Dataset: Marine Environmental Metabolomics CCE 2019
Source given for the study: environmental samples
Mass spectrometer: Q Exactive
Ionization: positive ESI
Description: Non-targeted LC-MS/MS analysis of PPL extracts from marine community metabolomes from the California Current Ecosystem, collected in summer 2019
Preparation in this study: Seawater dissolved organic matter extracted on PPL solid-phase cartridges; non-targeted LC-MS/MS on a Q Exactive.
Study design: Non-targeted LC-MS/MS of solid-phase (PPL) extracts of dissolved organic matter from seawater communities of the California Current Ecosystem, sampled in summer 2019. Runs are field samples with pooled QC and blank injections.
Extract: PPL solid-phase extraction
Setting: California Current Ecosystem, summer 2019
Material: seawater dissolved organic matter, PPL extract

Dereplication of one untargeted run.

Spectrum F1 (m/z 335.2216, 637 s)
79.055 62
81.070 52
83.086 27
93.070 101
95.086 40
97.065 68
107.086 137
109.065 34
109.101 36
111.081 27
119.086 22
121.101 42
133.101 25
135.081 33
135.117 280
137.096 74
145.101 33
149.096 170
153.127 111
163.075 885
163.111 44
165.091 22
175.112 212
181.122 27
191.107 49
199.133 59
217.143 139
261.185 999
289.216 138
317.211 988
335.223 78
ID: Likely formula C20H30O4 ([M+H]+, ion C20H31O4+).
Peaks:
  79.055: C6H7+
  81.070: C6H9+
  93.070: C7H9+
  95.086: C7H11+
  97.065: C6H9O+
  107.086: C8H11+
  135.117: C10H15+
  137.096: C9H13O+
  149.096: C10H13O+
  153.127: C10H17O+
  163.075: C10H11O2+
  163.111: C11H15O+
  175.112: C12H15O+
  191.107: C12H15O2+
  199.133: C11H19O3+
  217.143: C11H21O4+
  261.185: C17H25O2+ loss of C3H6O2
  289.216: C19H29O2+ loss of CH2O2
  335.223: precursor

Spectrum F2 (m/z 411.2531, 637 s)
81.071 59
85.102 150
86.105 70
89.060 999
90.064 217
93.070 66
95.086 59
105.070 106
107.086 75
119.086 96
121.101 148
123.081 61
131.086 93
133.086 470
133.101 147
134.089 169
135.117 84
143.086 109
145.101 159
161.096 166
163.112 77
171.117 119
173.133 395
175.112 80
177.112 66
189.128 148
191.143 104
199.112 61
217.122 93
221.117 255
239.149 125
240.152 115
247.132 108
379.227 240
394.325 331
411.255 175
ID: Ion formula C26H35O4+; adduct and structure open.
Peaks:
  81.071: C6H9+
  85.102: C6H13+
  93.070: C7H9+
  95.086: C7H11+
  105.070: C8H9+
  107.086: C8H11+
  119.086: C9H11+
  123.081: C8H11O+
  131.086: C10H11+
  135.117: C10H15+
  143.086: C11H11+
  161.096: C11H13O+
  163.112: C11H15O+
  171.117: C13H15+
  173.133: C13H17+
  175.112: C12H15O+
  189.128: C13H17O+
  191.143: C13H19O+
  199.112: C14H15O+
  217.122: C14H17O2+
  240.152: C17H20O+•
  379.227: C25H31O3+ loss of CH4O
  411.255: precursor

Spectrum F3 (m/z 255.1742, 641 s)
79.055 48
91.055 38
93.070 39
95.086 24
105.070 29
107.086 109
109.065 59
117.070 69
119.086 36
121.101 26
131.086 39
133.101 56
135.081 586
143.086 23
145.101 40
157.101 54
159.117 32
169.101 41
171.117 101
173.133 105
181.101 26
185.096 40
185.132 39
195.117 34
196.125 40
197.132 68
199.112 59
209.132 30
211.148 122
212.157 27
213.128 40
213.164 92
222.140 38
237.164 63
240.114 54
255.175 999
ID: Ion formula C18H23O+; adduct and structure open.
Peaks:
  79.055: C6H7+
  91.055: C7H7+
  93.070: C7H9+
  95.086: C7H11+
  105.070: C8H9+
  107.086: C8H11+
  109.065: C7H9O+
  117.070: C9H9+
  119.086: C9H11+
  131.086: C10H11+
  135.081: C9H11O+
  157.101: C12H13+ loss of C6H10O
  159.117: C12H15+ loss of C6H8O
  169.101: C13H13+ loss of C5H10O
  171.117: C13H15+ loss of C5H8O
  173.133: C13H17+ loss of C5H6O
  181.101: C14H13+ loss of C4H10O
  185.096: C13H13O+ loss of C5H10
  195.117: C15H15+ loss of C3H8O
  197.132: C15H17+ loss of C3H6O
  199.112: C14H15O+ loss of C4H8
  209.132: C16H17+ loss of C2H6O
  211.148: C16H19+ loss of C2H4O
  213.128: C15H17O+ loss of C3H6
  213.164: C16H21+ loss of C2H2O
  237.164: C18H21+ loss of H2O
  255.175: precursor

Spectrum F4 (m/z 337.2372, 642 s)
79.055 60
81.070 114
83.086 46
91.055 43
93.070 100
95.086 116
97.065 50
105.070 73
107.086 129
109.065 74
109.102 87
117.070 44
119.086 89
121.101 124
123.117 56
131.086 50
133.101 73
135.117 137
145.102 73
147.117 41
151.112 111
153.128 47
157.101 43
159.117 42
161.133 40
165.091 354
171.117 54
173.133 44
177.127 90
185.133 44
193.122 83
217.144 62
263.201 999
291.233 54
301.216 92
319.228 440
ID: Likely formula C20H32O4 ([M+H]+, ion C20H33O4+).
Peaks:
  79.055: C6H7+
  81.070: C6H9+
  83.086: C6H11+
  91.055: C7H7+
  93.070: C7H9+
  95.086: C7H11+
  97.065: C6H9O+
  105.070: C8H9+
  107.086: C8H11+
  109.065: C7H9O+
  109.102: C8H13+
  117.070: C9H9+
  119.086: C9H11+
  123.117: C9H15+
  131.086: C10H11+
  135.117: C10H15+
  147.117: C11H15+
  151.112: C10H15O+
  153.128: C10H17O+
  157.101: C12H13+
  159.117: C12H15+
  165.091: C10H13O2+
  171.117: C13H15+
  173.133: C13H17+
  177.127: C12H17O+
  185.133: C14H17+
  193.122: C12H17O2+
  217.144: C11H21O4+
  263.201: C17H27O2+ loss of C3H6O2
  291.233: C19H31O2+ loss of CH2O2
  319.228: C20H31O3+ loss of H2O

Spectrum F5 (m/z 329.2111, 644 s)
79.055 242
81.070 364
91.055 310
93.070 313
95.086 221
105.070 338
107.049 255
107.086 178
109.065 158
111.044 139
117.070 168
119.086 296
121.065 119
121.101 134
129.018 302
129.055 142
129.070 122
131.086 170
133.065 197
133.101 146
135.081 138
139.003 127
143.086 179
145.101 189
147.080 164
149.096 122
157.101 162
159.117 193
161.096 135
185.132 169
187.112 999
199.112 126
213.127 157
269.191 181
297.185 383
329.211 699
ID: Ion formula C21H29O3+; adduct and structure open.
Peaks:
  79.055: C6H7+
  81.070: C6H9+
  91.055: C7H7+
  93.070: C7H9+
  95.086: C7H11+
  105.070: C8H9+
  107.049: C7H7O+
  107.086: C8H11+
  109.065: C7H9O+
  111.044: C6H7O2+
  117.070: C9H9+
  119.086: C9H11+
  121.065: C8H9O+
  129.055: C6H9O3+
  129.070: C10H9+
  131.086: C10H11+
  133.065: C9H9O+
  135.081: C9H11O+
  143.086: C11H11+
  147.080: C10H11O+
  149.096: C10H13O+
  157.101: C12H13+
  159.117: C12H15+
  161.096: C11H13O+
  185.132: C14H17+
  187.112: C13H15O+
  199.112: C14H15O+
  213.127: C15H17O+
  269.191: C19H25O+ loss of C2H4O2
  329.211: precursor

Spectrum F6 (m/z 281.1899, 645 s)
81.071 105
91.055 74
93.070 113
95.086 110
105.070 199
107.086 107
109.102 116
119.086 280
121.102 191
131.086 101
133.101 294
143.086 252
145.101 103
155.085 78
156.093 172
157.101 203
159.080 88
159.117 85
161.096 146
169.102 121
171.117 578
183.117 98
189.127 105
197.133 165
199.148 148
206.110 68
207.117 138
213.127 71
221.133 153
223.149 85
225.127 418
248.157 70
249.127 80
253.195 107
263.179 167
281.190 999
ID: Ion formula C20H25O+; adduct and structure open.
Peaks:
  81.071: C6H9+
  91.055: C7H7+
  93.070: C7H9+
  95.086: C7H11+
  105.070: C8H9+
  107.086: C8H11+
  109.102: C8H13+
  119.086: C9H11+
  131.086: C10H11+
  143.086: C11H11+
  155.085: C12H11+
  156.093: C12H12+•
  157.101: C12H13+
  159.080: C11H11O+
  159.117: C12H15+
  161.096: C11H13O+
  169.102: C13H13+
  171.117: C13H15+
  183.117: C14H15+ loss of C6H10O
  189.127: C13H17O+ loss of C7H8
  197.133: C15H17+ loss of C5H8O
  199.148: C15H19+ loss of C5H6O
  206.110: C16H14+•
  207.117: C16H15+ loss of C4H10O
  213.127: C15H17O+ loss of C5H8
  221.133: C17H17+ loss of C3H8O
  223.149: C17H19+ loss of C3H6O
  225.127: C16H17O+ loss of C4H8
  248.157: C19H20+•
  253.195: C19H25+ loss of CO
  263.179: C20H23+ loss of H2O
  281.190: precursor

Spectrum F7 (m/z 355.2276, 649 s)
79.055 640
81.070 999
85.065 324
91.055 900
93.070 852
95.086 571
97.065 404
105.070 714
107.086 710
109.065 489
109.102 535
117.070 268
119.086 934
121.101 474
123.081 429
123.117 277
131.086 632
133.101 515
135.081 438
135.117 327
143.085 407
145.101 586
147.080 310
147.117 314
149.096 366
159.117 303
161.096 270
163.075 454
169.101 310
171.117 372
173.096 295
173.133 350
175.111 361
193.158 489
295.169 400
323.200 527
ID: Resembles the [M+H]+ spectrum of Norethindrone (C#CC1(O)CCC2C3CCC4=CC(=O)CCC4C3CCC21C, m/z 299.2006); the precursor differs by +C3H4O. Likely C23H30O3, observed as [M+H]+. The link is tentative.
Peaks:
  79.055: C6H7+
  81.070: C6H9+
  91.055: C7H7+
  93.070: C7H9+
  95.086: C7H11+
  97.065: C6H9O+
  105.070: C8H9+
  107.086: C8H11+
  109.065: C7H9O+
  109.102: C8H13+
  117.070: C9H9+
  119.086: C9H11+
  123.081: C8H11O+
  131.086: C10H11+
  135.081: C9H11O+
  135.117: C10H15+
  143.085: C11H11+
  147.080: C10H11O+
  147.117: C11H15+
  149.096: C10H13O+
  159.117: C12H15+
  161.096: C11H13O+
  163.075: C10H11O2+
  169.101: C13H13+
  171.117: C13H15+
  173.096: C12H13O+
  173.133: C13H17+
  175.111: C12H15O+

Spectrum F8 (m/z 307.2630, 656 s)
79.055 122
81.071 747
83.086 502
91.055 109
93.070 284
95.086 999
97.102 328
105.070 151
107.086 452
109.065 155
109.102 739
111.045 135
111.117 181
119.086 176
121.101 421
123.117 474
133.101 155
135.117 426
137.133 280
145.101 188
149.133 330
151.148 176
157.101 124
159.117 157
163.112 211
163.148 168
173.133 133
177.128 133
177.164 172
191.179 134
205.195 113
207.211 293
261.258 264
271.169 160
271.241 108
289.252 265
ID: Ion formula C20H35O2+; adduct and structure open.
Peaks:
  79.055: C6H7+
  81.071: C6H9+
  83.086: C6H11+
  91.055: C7H7+
  93.070: C7H9+
  95.086: C7H11+
  97.102: C7H13+
  105.070: C8H9+
  107.086: C8H11+
  109.065: C7H9O+
  109.102: C8H13+
  111.045: C6H7O2+
  111.117: C8H15+
  119.086: C9H11+
  123.117: C9H15+
  135.117: C10H15+
  137.133: C10H17+
  149.133: C11H17+
  151.148: C11H19+
  157.101: C12H13+
  159.117: C12H15+
  163.112: C11H15O+
  163.148: C12H19+
  177.128: C12H17O+
  177.164: C13H21+
  205.195: C15H25+
  207.211: C15H27+
  261.258: C19H33+ loss of CH2O2

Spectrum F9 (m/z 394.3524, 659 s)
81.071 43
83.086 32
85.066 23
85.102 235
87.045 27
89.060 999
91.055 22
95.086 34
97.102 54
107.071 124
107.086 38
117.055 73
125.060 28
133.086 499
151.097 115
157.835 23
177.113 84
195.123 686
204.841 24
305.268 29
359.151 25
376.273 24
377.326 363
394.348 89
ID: Likely formula C21H44O5 ([M+NH4]+, ion C21H48NO5+). Likely class: Organooxygen compounds.
Ranked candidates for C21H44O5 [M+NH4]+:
  2-[2-[2-(2-tridecoxyethoxy)ethoxy]ethoxy]ethanol, CCCCCCCCCCCCCOCCOCCOCCOCCO, p=13%
  2-[2-[2-(2-tridecan-7-yloxyethoxy)ethoxy]ethoxy]ethanol, CCCCCCC(CCCCCC)OCCOCCOCCOCCO, p=6%
  CCCCCCCCCCCC(C)OCCOCCOCCOCCO (in silico), p=4%
  not listed, p=77%
Peaks:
  81.071: C6H9+
  85.102: C6H13+
  97.102: C7H13+
  107.071: C4H11O3+
  117.055: C5H9O3+
  151.097: C6H15O4+
  195.123: C8H19O5+

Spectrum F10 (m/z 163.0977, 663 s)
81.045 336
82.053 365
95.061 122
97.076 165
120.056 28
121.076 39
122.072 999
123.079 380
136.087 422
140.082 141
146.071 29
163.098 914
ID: Ion formula C8H11N4+; adduct and structure open.
Peaks:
  81.045: C4H5N2+ loss of C4H6N2
  95.061: C5H7N2+ loss of C3H4N2
  97.076: C5H9N2+ loss of C3H2N2
  122.072: C6H8N3+ loss of C2H3N
  123.079: C6H9N3+•
  136.087: C7H10N3+ loss of HCN
  163.098: precursor

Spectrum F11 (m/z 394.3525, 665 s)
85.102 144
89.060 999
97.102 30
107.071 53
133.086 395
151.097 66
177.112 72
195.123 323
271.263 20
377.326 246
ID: Likely formula C21H44O5 ([M+NH4]+, ion C21H48NO5+). Likely class: Organooxygen compounds.
Ranked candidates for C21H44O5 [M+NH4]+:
  2-[2-[2-(2-tridecoxyethoxy)ethoxy]ethoxy]ethanol, CCCCCCCCCCCCCOCCOCCOCCOCCO, p=13%
  2-[2-[2-(2-tridecan-7-yloxyethoxy)ethoxy]ethoxy]ethanol, CCCCCCC(CCCCCC)OCCOCCOCCOCCO, p=6%
  CCCCCCCCCCCC(C)OCCOCCOCCOCCO (in silico), p=4%
  not listed, p=77%
Peaks:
  85.102: C6H13+
  107.071: C4H11O3+
  151.097: C6H15O4+
  195.123: C8H19O5+

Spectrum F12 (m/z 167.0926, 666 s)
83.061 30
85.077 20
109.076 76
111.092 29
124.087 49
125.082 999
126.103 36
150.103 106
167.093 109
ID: Likely formula C7H10N4O ([M+H]+, ion C7H11N4O+). Likely class: Organonitrogen compounds.
Ranked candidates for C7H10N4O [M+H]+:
  CC(=O)Nc1nc(C)nc(C)n1 (in silico), p=9%
  CC(=O)Nc1nnc(C)c(C)n1 (in silico), p=5%
  N-(4-amino-2-methylpyrimidin-5-yl)acetamide, CC(=O)Nc1cnc(C)nc1N, p=4%
  not listed, p=82%
Peaks:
  109.076: C6H9N2+ loss of CH2N2O
  124.087: C6H10N3+ loss of HNCO
  125.082: C5H9N4+ loss of C2H2O
  167.093: precursor

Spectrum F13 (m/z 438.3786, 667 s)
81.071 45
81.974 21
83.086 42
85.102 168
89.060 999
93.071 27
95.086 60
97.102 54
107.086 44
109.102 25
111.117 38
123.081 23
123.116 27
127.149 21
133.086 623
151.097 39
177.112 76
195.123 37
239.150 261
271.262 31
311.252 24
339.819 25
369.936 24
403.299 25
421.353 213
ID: Likely formula C23H48O6 ([M+NH4]+, ion C23H52NO6+). Likely class: Organooxygen compounds.
Ranked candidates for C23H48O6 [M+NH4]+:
  2-[2-[2-[2-(2-tridecoxyethoxy)ethoxy]ethoxy]ethoxy]ethanol, CCCCCCCCCCCCCOCCOCCOCCOCCOCCO, p=30%
  not listed, p=70%
Peaks:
  81.071: C6H9+
  83.086: C6H11+
  85.102: C6H13+
  95.086: C7H11+
  97.102: C7H13+
  107.086: C8H11+
  239.150: C10H23O6+
  421.353: C23H49O6+ loss of NH3

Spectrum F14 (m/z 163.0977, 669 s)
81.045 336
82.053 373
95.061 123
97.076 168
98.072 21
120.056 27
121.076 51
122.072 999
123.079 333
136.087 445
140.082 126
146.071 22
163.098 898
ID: Ion formula C8H11N4+; adduct and structure open.
Peaks:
  81.045: C4H5N2+ loss of C4H6N2
  95.061: C5H7N2+ loss of C3H4N2
  97.076: C5H9N2+ loss of C3H2N2
  121.076: C7H9N2+ loss of CH2N2
  122.072: C6H8N3+ loss of C2H3N
  123.079: C6H9N3+•
  136.087: C7H10N3+ loss of HCN
  163.098: precursor

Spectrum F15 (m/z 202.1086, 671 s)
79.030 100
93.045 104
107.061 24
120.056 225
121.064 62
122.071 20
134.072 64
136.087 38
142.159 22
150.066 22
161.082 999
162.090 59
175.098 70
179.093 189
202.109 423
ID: Ion formula C10H12N5+; adduct and structure open.
Peaks:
  79.030: C4H3N2+
  93.045: C5H5N2+
  120.056: C6H6N3+ loss of C4H6N2
  134.072: C7H8N3+ loss of C3H4N2
  161.082: C8H9N4+ loss of C2H3N
  175.098: C9H11N4+ loss of HCN
  202.109: precursor

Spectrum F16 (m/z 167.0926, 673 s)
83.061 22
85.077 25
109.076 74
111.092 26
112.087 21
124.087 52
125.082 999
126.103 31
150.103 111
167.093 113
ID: Likely formula C7H10N4O ([M+H]+, ion C7H11N4O+). Likely class: Organonitrogen compounds.
Ranked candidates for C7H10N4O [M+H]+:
  CC(=O)Nc1nc(C)nc(C)n1 (in silico), p=9%
  CC(=O)Nc1nnc(C)c(C)n1 (in silico), p=5%
  N-(4-amino-2-methylpyrimidin-5-yl)acetamide, CC(=O)Nc1cnc(C)nc1N, p=4%
  not listed, p=82%
Peaks:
  109.076: C6H9N2+ loss of CH2N2O
  124.087: C6H10N3+ loss of HNCO
  125.082: C5H9N4+ loss of C2H2O
  167.093: precursor

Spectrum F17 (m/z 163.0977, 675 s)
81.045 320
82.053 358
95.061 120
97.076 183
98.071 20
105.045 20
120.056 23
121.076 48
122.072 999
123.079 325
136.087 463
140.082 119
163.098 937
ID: Ion formula C8H11N4+; adduct and structure open.
Peaks:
  81.045: C4H5N2+ loss of C4H6N2
  95.061: C5H7N2+ loss of C3H4N2
  97.076: C5H9N2+ loss of C3H2N2
  121.076: C7H9N2+ loss of CH2N2
  122.072: C6H8N3+ loss of C2H3N
  123.079: C6H9N3+•
  136.087: C7H10N3+ loss of HCN
  163.098: precursor

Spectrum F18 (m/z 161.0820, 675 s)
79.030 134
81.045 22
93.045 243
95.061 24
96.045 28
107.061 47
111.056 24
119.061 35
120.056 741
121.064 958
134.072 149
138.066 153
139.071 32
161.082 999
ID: Ion formula C8H9N4+; adduct and structure open.
Peaks:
  79.030: C4H3N2+ loss of C4H6N2
  93.045: C5H5N2+ loss of C3H4N2
  107.061: C6H7N2+ loss of C2H2N2
  120.056: C6H6N3+ loss of C2H3N
  121.064: C6H7N3+•
  134.072: C7H8N3+ loss of HCN
  161.082: precursor
